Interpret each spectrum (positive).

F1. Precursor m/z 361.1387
peaks = {200.094: (0.224, "C12H12N2O+•"), 213.101: (0.264, "C13H13N2O+"), 227.117: (0.220, "C14H15N2O+"), 241.096: (0.173, "C14H13N2O2+"), 255.112: (0.496, "C15H15N2O2+"), 273.123: (1.000, "C15H17N2O3+ loss of C3H4O3"), 283.107: (0.341, "C16H15N2O3+ loss of C2H6O3"), 301.117: (0.488, "C16H17N2O4+ loss of C2H4O2"), 333.144: (0.260, "C17H21N2O5+ loss of CO"), 361.139: (0.768, "precursor")}
Annotation?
Ion C18H21N2O6+, likely [M+H]+ of C18H20N2O6; structure open. It comes off at 266 s.
Possible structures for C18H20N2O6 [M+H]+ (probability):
- CC1=C(CCC(=O)O)C(=Cc2[nH]c(C=O)c(C)c2CCC(=O)O)NC1=O (in silico) 9%
- Cc1c(-c2[nH]c(C=O)c(CCC(=O)O)c2C)[nH]c(C=O)c1CCC(=O)O (in silico) 3%
- Cc1c(C=O)[nH]c(-c2[nH]c(C=O)c(C)c2CCC(=O)O)c1CCC(=O)O (in silico) 3%
- something else 85%

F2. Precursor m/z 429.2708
peaks = {70.065: (1.000, "C4H8N+"), 72.081: (0.043, "C4H10N+"), 74.060: (0.085, "C3H8NO+"), 86.096: (0.203, "C5H12N+"), 183.149: (0.311, "C10H19N2O+"), 211.144: (0.193, "C11H19N2O2+"), 219.134: (0.154, "C9H19N2O4+"), 312.192: (0.063, "C15H26N3O4+"), 411.263: 0.057, 429.269: (0.142, "precursor")}
What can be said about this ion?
Ion C20H37N4O6+, likely [M+H]+ of C20H36N4O6; structure open. Class: Polypeptides. It comes off at 232 s.
Possible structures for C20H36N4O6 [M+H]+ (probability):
- CCC(C)C(NC(=O)C1CCCN1C(=O)C(N)C(C)C)C(=O)NC(C(=O)O)C(C)O (in silico) 8%
- CC(C)CC(NC(=O)C1CCCN1C(=O)C(N)C(C)C)C(=O)NC(C(=O)O)C(C)O (in silico) 4%
- something else 88%

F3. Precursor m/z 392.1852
peaks = {56.050: 0.036, 61.011: (0.042, "C2H5S+"), 86.096: (1.000, "C5H12N+"), 98.060: 0.038, 104.053: (0.160, "C4H10NS+"), 146.063: (0.085, "C6H12NOS+"), 149.023: (0.063, "C8H5O3+"), 174.059: (0.046, "C7H12NO2S+"), 219.133: (0.162, "C9H19N2O4+"), 287.141: 0.035}
Best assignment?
Ion C16H30N3O6S+, likely [M+H]+ of C16H29N3O6S; structure open. Class: Polypeptides. It comes off at 253 s.
Possible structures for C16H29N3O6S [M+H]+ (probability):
- CSCCC(NC(C)=O)C(=O)NC(CC(C)C)C(=O)NC(CO)C(=O)O (in silico) 14%
- something else 86%

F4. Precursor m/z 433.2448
peaks = {70.065: (1.000, "C4H8N+"), 72.081: (0.254, "C4H10N+"), 84.081: (0.094, "C5H10N+"), 120.081: (0.306, "C8H10N+"), 169.133: (0.166, "C9H17N2O+"), 197.129: (0.094, "C10H17N2O2+"), 217.134: (0.145, "C13H17N2O+"), 245.128: (0.201, "C14H17N2O2+"), 286.177: (0.162, "C13H24N3O4+"), 433.243: (0.282, "precursor")}
Which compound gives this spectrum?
Ion C22H33N4O5+, likely [M+H]+ of C22H32N4O5; structure open. Class: Polypeptides. It comes off at 251 s.
Possible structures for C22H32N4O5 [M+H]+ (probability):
- CC(NC(=O)C(NC(=O)C1CCCN1C(=O)C(N)Cc1ccccc1)C(C)C)C(=O)O (in silico) 22%
- something else 78%

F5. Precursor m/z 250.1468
peaks = {55.055: (0.112, "C4H7+"), 69.070: (1.000, "C5H9+"), 105.070: (0.099, "C8H9+"), 111.117: (0.219, "C8H15+"), 129.127: (0.123, "C8H17O+"), 133.101: (0.062, "C10H13+"), 160.824: 0.046, 233.120: (0.131, "C11H21O3S+ loss of NH3")}
Which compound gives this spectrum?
Composition C11H24NO3S+; not identified further. Class: Carboxylic acids and derivatives. It comes off at 260 s.

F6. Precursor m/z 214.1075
peaks = {69.070: (0.061, "C5H9+"), 76.039: (0.318, "C2H6NO2+"), 79.054: 0.037, 91.068: 0.052, 93.070: (1.000, "C7H9+"), 95.049: (0.080, "C6H7O+"), 97.065: (0.045, "C6H9O+"), 121.065: (0.141, "C8H9O+ loss of C2H7NO3"), 150.091: (0.064, "C9H12NO+ loss of CH2O2 + H2O"), 196.097: (0.080, "C10H14NO3+ loss of H2O")}
Best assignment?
Composition C10H16NO4+; not identified further. Class: Carboxylic acids and derivatives. It comes off at 235 s.

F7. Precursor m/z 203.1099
peaks = {55.054: (0.997, "C4H7+"), 61.011: (0.468, "C2H5S+"), 69.070: (0.155, "C5H9+"), 79.054: (0.104, "C6H7+"), 81.070: (0.146, "C6H9+"), 83.085: (0.534, "C6H11+"), 97.101: (1.000, "C7H13+"), 107.085: (0.136, "C8H11+ loss of C2H8O2S"), 125.096: (0.637, "C8H13O+ loss of C2H6OS"), 143.106: (0.130, "C8H15O2+ loss of C2H4S")}
What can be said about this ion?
Composition C10H19O2S+; not identified further. It comes off at 270 s.

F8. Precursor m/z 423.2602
peaks = {70.065: (1.000, "C4H8N+"), 86.096: (0.058, "C5H12N+"), 98.060: (0.282, "C5H8NO+"), 126.055: (0.156, "C6H8NO2+"), 195.113: (0.097, "C10H15N2O2+"), 229.155: (0.326, "C11H21N2O3+"), 326.207: (0.153, "C16H28N3O4+ loss of C5H7NO"), 423.260: (0.542, "precursor")}
Identity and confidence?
Ion C21H35N4O5+, likely [M+H]+ of C21H34N4O5; structure open. Class: Polypeptides. It comes off at 231 s.
Possible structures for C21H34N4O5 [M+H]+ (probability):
- CC(C)CC(NC(=O)C1CCCN1C(=O)C1CCCN1C(=O)C1CCCN1)C(=O)O (in silico) 9%
- CCC(C)C(NC(=O)C1CCCN1C(=O)C1CCCN1C(=O)C1CCCN1)C(=O)O (in silico) 9%
- something else 82%

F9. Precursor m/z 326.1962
peaks = {60.081: (0.111, "C3H10N+"), 66.934: 0.068, 70.065: (0.113, "C4H8N+"), 85.028: (1.000, "C4H5O2+"), 91.054: (0.113, "C7H7+"), 119.085: (0.289, "C9H11+"), 147.080: (0.218, "C10H11O+"), 254.160: 0.064, 263.883: 0.082, 326.196: (0.686, "precursor")}
Which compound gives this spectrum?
Fragments are those of a acylcarnitine. Mass fits CAR 10:3;O, C17H27NO5, as [M+H]+. It comes off at 233 s.

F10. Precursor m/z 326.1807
peaks = {57.034: (0.121, "C3H5O+"), 61.029: (0.186, "C2H5O2+"), 69.034: (0.150, "C4H5O+"), 83.085: (0.307, "C6H11+"), 85.028: (1.000, "C4H5O2+"), 97.028: (0.254, "C5H5O2+"), 101.096: (0.154, "C6H13O+"), 127.039: (0.297, "C6H7O3+"), 145.050: (0.615, "C6H9O4+"), 163.060: (0.149, "C6H11O5+")}
Which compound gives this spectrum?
Ion C13H28NO8+, likely [M+NH4]+ of C13H24O8; structure open. Class: Fatty Acyls. It comes off at 244 s.

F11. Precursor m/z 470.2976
peaks = {70.065: (1.000, "C4H8N+"), 72.081: (0.057, "C4H10N+"), 86.096: (0.212, "C5H12N+"), 147.076: (0.086, "C5H11N2O3+"), 183.148: (0.204, "C10H19N2O+"), 211.144: (0.137, "C11H19N2O2+"), 213.123: (0.113, "C10H17N2O3+"), 260.160: (0.165, "C11H22N3O4+"), 324.228: (0.082, "C17H30N3O3+"), 470.298: (0.219, "precursor")}
Annotation?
Ion C22H40N5O6+, likely [M+H]+ of C22H39N5O6; structure open. Class: Polypeptides. It comes off at 232 s.

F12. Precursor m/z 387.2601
peaks = {72.081: (0.121, "C4H10N+"), 83.031: 0.045, 84.081: (0.489, "C5H10N+"), 86.096: (1.000, "C5H12N+"), 129.102: (0.144, "C6H13N2O+"), 144.102: (0.354, "C7H14NO2+"), 161.128: (0.298, "C7H17N2O2+"), 164.071: (0.050, "C9H10NO2+"), 274.211: (0.086, "C13H28N3O3+"), 387.259: (0.594, "precursor")}
What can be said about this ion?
Ion C18H35N4O5+, likely [M+H]+ of C18H34N4O5; structure open. It comes off at 226 s.
Possible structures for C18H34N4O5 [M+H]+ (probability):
- COC(=O)C(CCCCN)NC(=O)C(CC(C)C)NC(=O)C(C)NC(C)=O (in silico) 10%
- something else 90%

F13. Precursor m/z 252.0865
peaks = {89.038: (0.058, "C7H5+"), 105.033: 0.035, 117.033: (0.253, "C8H5O+"), 145.028: (0.544, "C9H5O2+"), 148.976: 0.046, 149.059: (0.054, "C9H9O2+"), 177.054: (1.000, "C10H9O3+ loss of C2H5NO2")}
Best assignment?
Composition C12H14NO5+; not identified further. It comes off at 224 s.

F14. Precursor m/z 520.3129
peaks = {70.065: (1.000, "C4H8N+"), 86.096: (0.344, "C5H12N+"), 98.060: (0.349, "C5H8NO+"), 126.055: (0.189, "C6H8NO2+"), 183.149: (0.221, "C10H19N2O+"), 195.112: (0.122, "C10H15N2O2+"), 211.144: (0.104, "C11H19N2O2+"), 405.249: (0.099, "C21H33N4O4+"), 423.258: 0.133, 520.312: (0.440, "precursor")}
What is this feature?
Ion C26H42N5O6+, likely [M+H]+ of C26H41N5O6; structure open. Class: Polypeptides. It comes off at 243 s.
Possible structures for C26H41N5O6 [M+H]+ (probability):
- CC(C)CC(NC(=O)C1CCCN1C(=O)C1CCCN1C(=O)C1CCCN1)C(=O)N1CCCC1C(=O)O (in silico) 11%
- something else 89%

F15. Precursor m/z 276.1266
peaks = {93.070: (0.480, "C7H9+"), 107.049: (0.195, "C7H7O+"), 117.070: (0.231, "C9H9+"), 121.065: (0.308, "C8H9O+"), 135.080: (1.000, "C9H11O+"), 163.075: (0.669, "C10H11O2+"), 181.086: (0.476, "C10H13O3+ loss of C2H9NOS"), 199.096: (0.388, "C10H15O4+ loss of C2H7NS"), 259.099: (0.783, "C12H19O4S+ loss of NH3"), 276.126: (0.218, "precursor")}
What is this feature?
Ion C12H22NO4S+, likely [M+NH4]+ of C12H18O4S; structure open. It comes off at 222 s.

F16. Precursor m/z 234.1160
peaks = {58.995: (0.080, "C2H3S+"), 62.064: 0.046, 71.049: (0.830, "C4H7O+"), 76.021: (0.144, "C2H6NS+"), 87.026: (0.850, "C4H7S+"), 95.086: (0.065, "C7H11+"), 104.071: (0.068, "C4H10NO2+"), 105.001: (0.074, "C3H5O2S+"), 113.096: (0.640, "C7H13O+"), 122.027: (1.000, "C3H8NO2S+")}
Annotation?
Ion C10H20NO3S+, likely [M+H]+ of C10H19NO3S; structure open. Class: Carboxylic acids and derivatives. It comes off at 221 s.
Possible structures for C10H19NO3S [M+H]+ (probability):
- 2-amino-3-(2-oxoheptan-4-ylsulfanyl)propanoic acid, CCCC(CC(C)=O)SCC(N)C(=O)O 41%
- CCCC(=O)CC(C)SCC(N)C(=O)O (in silico) 6%
- something else 53%

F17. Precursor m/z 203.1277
peaks = {57.034: (0.322, "C3H5O+"), 71.049: (0.300, "C4H7O+"), 79.054: (0.521, "C6H7+"), 93.070: (0.349, "C7H9+"), 97.065: (0.194, "C6H9O+"), 105.070: (0.161, "C8H9+ loss of C2H10O4"), 107.085: (1.000, "C8H11+ loss of C2H8O4"), 121.101: (0.466, "C9H13+ loss of CH6O4"), 149.096: (0.532, "C10H13O+ loss of 3 H2O"), 167.107: (0.221, "C10H15O2+ loss of 2 H2O")}
What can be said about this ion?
Ion C10H19O4+, likely [M+H]+ of C10H18O4; structure open. It comes off at 242 s.

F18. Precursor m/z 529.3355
peaks = {70.065: (0.210, "C4H8N+"), 72.081: (1.000, "C4H10N+"), 86.096: (0.712, "C5H12N+"), 143.118: (0.347, "C7H15N2O+"), 147.076: (0.164, "C5H11N2O3+"), 171.113: (0.397, "C8H15N2O2+"), 270.180: (0.261, "C13H24N3O3+"), 284.195: (0.173, "C12H24N6O2+•"), 355.271: (0.106, "C18H35N4O3+"), 383.263: 0.147}
Which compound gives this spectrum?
Ion C24H45N6O7+, likely [M+H]+ of C24H44N6O7; structure open. Class: Carboxylic acids and derivatives. It comes off at 240 s.

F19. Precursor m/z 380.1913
peaks = {67.054: (0.111, "C5H7+"), 81.070: (0.174, "C6H9+"), 85.028: (0.114, "C4H5O2+"), 95.085: (0.103, "C7H11+"), 109.101: (1.000, "C8H13+"), 137.096: (0.461, "C9H13O+"), 155.106: (0.293, "C9H15O2+"), 165.091: (0.585, "C10H13O2+"), 183.101: (0.285, "C10H15O3+"), 201.112: (0.845, "C10H17O4+")}
Identity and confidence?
Ion C16H30NO9+, likely [M+NH4]+ of C16H26O9; structure open. It comes off at 256 s.

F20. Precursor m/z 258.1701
peaks = {55.018: (0.051, "C3H3O+"), 60.081: (0.056, "C3H10N+"), 85.028: (1.000, "C4H5O2+"), 97.065: (0.086, "C6H9O+"), 199.097: (0.130, "C10H15O4+ loss of C3H9N"), 258.170: (0.419, "precursor")}
What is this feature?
acylcarnitine; CAR 6:1; C13H23NO4; [M+H]+. Double-bond position and branching are not determined. It comes off at 228 s.

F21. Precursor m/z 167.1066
peaks = {57.034: (0.207, "C3H5O+"), 79.054: (0.462, "C6H7+ loss of C4H8O2"), 84.960: 0.255, 93.070: (0.326, "C7H9+ loss of C3H6O2"), 95.049: (0.124, "C6H7O+ loss of C4H8O"), 105.070: (0.192, "C8H9+ loss of C2H6O2"), 107.085: (1.000, "C8H11+ loss of C2H4O2"), 121.101: (0.307, "C9H13+ loss of CH2O2"), 149.096: (0.414, "C10H13O+ loss of H2O"), 167.106: (0.150, "precursor")}
What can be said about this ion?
Composition C10H15O2+; not identified further. Co-elutes with F17, which gives this ion as a fragment: possibly formed in the source. It comes off at 242 s.

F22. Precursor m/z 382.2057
peaks = {55.054: 0.039, 69.070: (0.535, "C5H9+"), 85.028: (0.099, "C4H5O2+"), 111.117: (0.312, "C8H15+"), 121.101: (0.053, "C9H13+"), 139.112: (0.456, "C9H15O+"), 157.122: (0.539, "C9H17O2+"), 180.086: 0.040, 185.116: (0.072, "C10H17O3+"), 203.128: (1.000, "C10H19O4+")}
Best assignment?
Ion C16H32NO9+, likely [M+NH4]+ of C16H28O9; structure open. It comes off at 264 s.

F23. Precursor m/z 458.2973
peaks = {69.070: (0.049, "C5H9+"), 70.065: 0.030, 72.081: (0.445, "C4H10N+"), 86.096: (1.000, "C5H12N+"), 133.061: 0.030, 157.097: (0.087, "C7H13N2O2+"), 199.180: (0.252, "C11H23N2O+"), 227.175: (0.270, "C12H23N2O2+"), 232.129: (0.279, "C9H18N3O4+"), 326.243: (0.071, "C17H32N3O3+")}
What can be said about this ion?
Ion C21H40N5O6+, likely [M+H]+ of C21H39N5O6; structure open. Class: Polypeptides. It comes off at 223 s.

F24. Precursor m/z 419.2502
peaks = {57.070: (0.252, "C4H9+"), 71.085: (0.440, "C5H11+"), 72.081: (1.000, "C4H10N+"), 85.101: (0.242, "C6H13+"), 86.096: (0.490, "C5H12N+"), 149.023: (0.354, "C8H5O3+"), 173.128: (0.784, "C8H17N2O2+"), 201.123: (0.691, "C9H17N2O3+"), 219.134: (0.348, "C9H19N2O4+"), 300.191: (0.191, "C14H26N3O4+")}
Which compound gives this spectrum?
Ion C18H35N4O7+, likely [M+H]+ of C18H34N4O7; structure open. It comes off at 228 s.

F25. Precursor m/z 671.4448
peaks = {70.065: (0.315, "C4H8N+"), 72.081: (0.463, "C4H10N+"), 84.081: (1.000, "C5H10N+"), 86.096: (0.309, "C5H12N+"), 129.102: (0.848, "C6H13N2O+"), 171.113: (0.193, "C8H15N2O2+"), 299.208: (0.135, "C14H27N4O3+"), 469.313: (0.213, "C22H41N6O5+"), 582.395: (0.199, "C28H52N7O6+ loss of C3H7NO2"), 671.445: (0.389, "precursor")}
Identity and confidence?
Ion C31H59N8O8+, likely [M+H]+ of C31H58N8O8; structure open. It comes off at 234 s.

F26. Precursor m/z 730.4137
peaks = {70.065: (1.000, "C4H8N+"), 72.081: (0.082, "C4H10N+"), 86.096: (0.127, "C5H12N+"), 120.081: (0.085, "C8H10N+"), 169.134: (0.229, "C9H17N2O+"), 197.128: (0.079, "C10H17N2O2+"), 217.134: (0.132, "C13H17N2O+"), 245.129: (0.057, "C14H17N2O2+"), 415.254: (0.137, "C19H35N4O6+"), 625.368: (0.060, "C33H49N6O6+")}
What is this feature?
Ion C36H56N7O9+, likely [M+H]+ of C36H55N7O9; structure open. Class: Polypeptides. It comes off at 265 s.

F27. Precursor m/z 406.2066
peaks = {79.054: (0.134, "C6H7+"), 85.028: (0.174, "C4H5O2+"), 85.065: (0.669, "C5H9O+"), 131.086: (0.477, "C10H11+"), 145.101: (0.215, "C11H13+"), 149.096: (0.382, "C10H13O+"), 167.107: (0.206, "C10H15O2+"), 191.106: (0.411, "C12H15O2+"), 209.117: (0.479, "C12H17O3+"), 227.127: (1.000, "C12H19O4+")}
Identity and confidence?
Neutral formula C18H28O9 ([M+NH4]+); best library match 12:4+3O fatty acyl hexoside, SMILES O=C(O)CC1CCC(=O)C1CC=CCCOC1OC(CO)C(O)C(O)C1O. No standard was run, so an isomer is possible. Class: Lipids and lipid-like molecules / Fatty Acyls. It comes off at 225 s.

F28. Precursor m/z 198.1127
peaks = {55.055: (0.068, "C4H7+"), 67.054: (0.167, "C5H7+"), 76.039: (0.367, "C2H6NO2+"), 81.070: (0.290, "C6H9+"), 93.070: (0.097, "C7H9+"), 95.085: (1.000, "C7H11+"), 123.081: (0.168, "C8H11O+ loss of C2H5NO2"), 126.955: 0.082, 152.107: (0.229, "C9H14NO+ loss of CH2O2"), 198.113: (0.150, "precursor")}
What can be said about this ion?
Composition C10H16NO3+; not identified further. Class: Carboxylic acids and derivatives. It comes off at 217 s.

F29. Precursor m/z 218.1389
peaks = {55.054: (0.455, "C4H7+"), 76.039: (1.000, "C2H6NO2+"), 79.054: (0.200, "C6H7+"), 81.070: (0.168, "C6H9+"), 83.085: (0.178, "C6H11+"), 97.101: (0.310, "C7H13+"), 107.085: (0.128, "C8H11+"), 125.096: (0.252, "C8H13O+ loss of C2H7NO3"), 182.154: 0.222, 200.164: 0.260}
What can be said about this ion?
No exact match. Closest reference: 3-hydroxynonanoyl glycine, CCCCCCC(O)CC(=O)NCC(=O)O ([M+H]+ 232.1543), shifted by -14.0157 (-CH2). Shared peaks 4, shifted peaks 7. That gives C10H19NO4 ([M+H]+). Likely change: one CH2 fewer (demethylated form or lower homolog). The link is tentative. It comes off at 221 s.

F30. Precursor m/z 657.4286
peaks = {70.065: (1.000, "C4H8N+"), 72.081: (0.324, "C4H10N+"), 84.081: (0.902, "C5H10N+"), 86.096: (0.293, "C5H12N+"), 110.071: (0.117, "C5H8N3+"), 129.102: (0.592, "C6H13N2O+"), 143.118: (0.096, "C7H15N2O+"), 171.113: (0.108, "C8H15N2O2+"), 582.400: 0.141, 657.430: (0.587, "precursor")}
Which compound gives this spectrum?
Ion C30H57N8O8+, likely [M+H]+ of C30H56N8O8; structure open. Class: Carboxylic acids and derivatives. It comes off at 223 s.

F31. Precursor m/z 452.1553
peaks = {70.065: 0.121, 72.081: 0.039, 84.081: 0.039, 86.096: 0.036, 107.049: (1.000, "C7H7O+"), 123.044: (0.076, "C7H7O2+"), 131.049: 0.034, 136.076: 0.032, 241.086: (0.446, "C15H13O3+")}
What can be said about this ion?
Ion C21H26NO10+, likely [M+NH4]+ of C21H22O10; structure open. It comes off at 217 s.
Possible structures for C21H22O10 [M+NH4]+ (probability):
- O=C(O)C1OC(OC2c3ccc(O)cc3OCC2c2ccc(O)cc2)C(O)C(O)C1O (in silico) 4%
- O=C(O)C1OC(Oc2ccc3c(c2)OC(c2cccc(O)c2)C(O)C3)C(O)C(O)C1O 4%
- O=C(CCc1ccccc1O)c1cc(O)ccc1OC1OC(C(=O)O)C(O)C(O)C1O 4%
- something else 88%

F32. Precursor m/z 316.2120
peaks = {60.081: (0.080, "C3H10N+"), 69.070: 0.033, 79.054: (0.056, "C6H7+"), 81.070: (1.000, "C6H9+"), 85.028: (0.059, "C4H5O2+"), 99.080: (0.910, "C6H11O+"), 139.111: 0.033, 203.127: (0.044, "C10H19O4+"), 257.138: 0.034, 316.211: (0.805, "precursor")}
Best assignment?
Composition C16H30NO5+; not identified further. It comes off at 252 s.

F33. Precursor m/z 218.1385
peaks = {55.054: (0.549, "C4H7+"), 67.054: (0.080, "C5H7+"), 69.070: (0.079, "C5H9+"), 76.039: (1.000, "C2H6NO2+"), 81.070: (0.059, "C6H9+"), 83.085: (0.126, "C6H11+"), 97.101: (0.409, "C7H13+"), 107.085: (0.056, "C8H11+"), 125.096: (0.356, "C8H13O+ loss of C2H7NO3"), 200.128: (0.213, "C10H18NO3+ loss of H2O")}
Which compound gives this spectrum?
Composition C10H20NO4+; not identified further. Class: Carboxylic acids and derivatives. It comes off at 271 s.

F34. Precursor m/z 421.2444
peaks = {84.081: (0.402, "C5H10N+"), 86.060: 0.030, 103.054: (0.040, "C8H7+"), 120.081: (1.000, "C8H10N+"), 129.102: (0.176, "C6H13N2O+"), 144.102: (0.226, "C7H14NO2+"), 161.128: (0.200, "C7H17N2O2+"), 308.196: (0.110, "C16H26N3O3+"), 421.244: (0.566, "precursor")}
Which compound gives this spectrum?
Ion C21H33N4O5+, likely [M+H]+ of C21H32N4O5; structure open. Class: Polypeptides. It comes off at 236 s.
Possible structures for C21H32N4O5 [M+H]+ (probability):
- COC(=O)C(CCCCN)NC(=O)C(Cc1ccccc1)NC(=O)C(C)NC(C)=O (in silico) 22%
- something else 78%

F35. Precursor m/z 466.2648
peaks = {81.070: (0.066, "C6H9+"), 85.028: (0.096, "C4H5O2+"), 93.070: (0.061, "C7H9+"), 133.101: (0.081, "C10H13+"), 135.080: (0.060, "C9H11O+"), 173.133: (0.066, "C13H17+"), 179.107: (0.062, "C11H15O2+"), 233.153: (0.180, "C15H21O2+"), 251.164: (0.214, "C15H23O3+"), 269.174: (1.000, "C15H25O4+")}
What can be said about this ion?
Composition C21H40NO10+; not identified further. Class: Prenol lipids. It comes off at 215 s.

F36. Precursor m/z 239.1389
peaks = {84.081: (0.247, "C5H10N+"), 134.096: (1.000, "C9H12N+"), 148.112: (0.123, "C10H14N+ loss of C2H5NO3"), 175.123: (0.136, "C11H15N2+ loss of CH2O2 + H2O"), 176.108: 0.055, 193.085: (0.076, "C11H13O3+ loss of CH6N2"), 193.133: (0.073, "C11H17N2O+ loss of CH2O2"), 197.129: (0.227, "C10H17N2O2+ loss of C2H2O"), 211.144: (0.094, "C11H19N2O2+ loss of CO"), 239.138: (0.212, "precursor")}
What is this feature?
Ion C12H19N2O3+, likely [M+H]+ of C12H18N2O3; structure open. Class: Carboxylic acids and derivatives. It comes off at 224 s.
Possible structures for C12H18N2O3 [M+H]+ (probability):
- CC(=O)NC(CCCCn1cccc1)C(=O)O (in silico) 13%
- CC(=O)c1cccn1CCCCC(N)C(=O)O (in silico) 6%
- something else 81%

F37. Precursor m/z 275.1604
peaks = {84.044: (0.487, "C4H6NO+"), 86.096: (1.000, "C5H12N+"), 109.101: (0.121, "C8H13+"), 130.050: (0.062, "C5H8NO3+"), 146.117: (0.661, "C7H16NO2+"), 148.105: 0.039, 212.128: (0.059, "C11H18NO3+ loss of CH5NO2"), 230.138: (0.079, "C11H20NO4+ loss of CH3NO"), 258.132: 0.074, 275.160: (0.132, "precursor")}
Identity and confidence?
Ion C12H23N2O5+, likely [M+H]+ of C12H22N2O5; structure open. Class: Carboxylic acids and derivatives. It comes off at 237 s.
Possible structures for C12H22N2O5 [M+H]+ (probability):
- COC(=O)C(CC(C)C)NC(=O)CCC(N)C(=O)O (in silico) 23%
- something else 77%

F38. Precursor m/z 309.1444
peaks = {84.044: (0.229, "C4H6NO+"), 103.054: (0.054, "C8H7+"), 120.081: (1.000, "C8H10N+"), 121.065: (0.075, "C8H9O+"), 130.050: (0.033, "C5H8NO3+"), 163.075: (0.035, "C10H11O2+"), 180.102: (0.501, "C10H14NO2+"), 186.091: (0.049, "C12H12NO+"), 292.117: (0.043, "C15H18NO5+ loss of NH3"), 309.144: (0.054, "precursor")}
Best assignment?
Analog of Glutamylphenylalanine (NC(CCC(=O)NC(Cc1ccccc1)C(=O)O)C(=O)O); mass difference +14.0157, +CH2. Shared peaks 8, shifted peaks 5. Formula C15H20N2O5, [M+H]+. Most simply one more CH2 (methylated form or homolog), position undetermined. Treat the relationship as a lead only. It comes off at 241 s.

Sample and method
Organism: Mus musculus
Instrument: Q Exactive
Preparation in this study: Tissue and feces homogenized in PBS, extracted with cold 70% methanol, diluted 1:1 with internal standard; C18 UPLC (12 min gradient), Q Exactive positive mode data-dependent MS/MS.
This injection: extract: 70% methanol; material: kidney; genotype: wild type
Study: BAAT knockout mouse metabolome
Tags: Mouse, bile acid, BAAT
Accession: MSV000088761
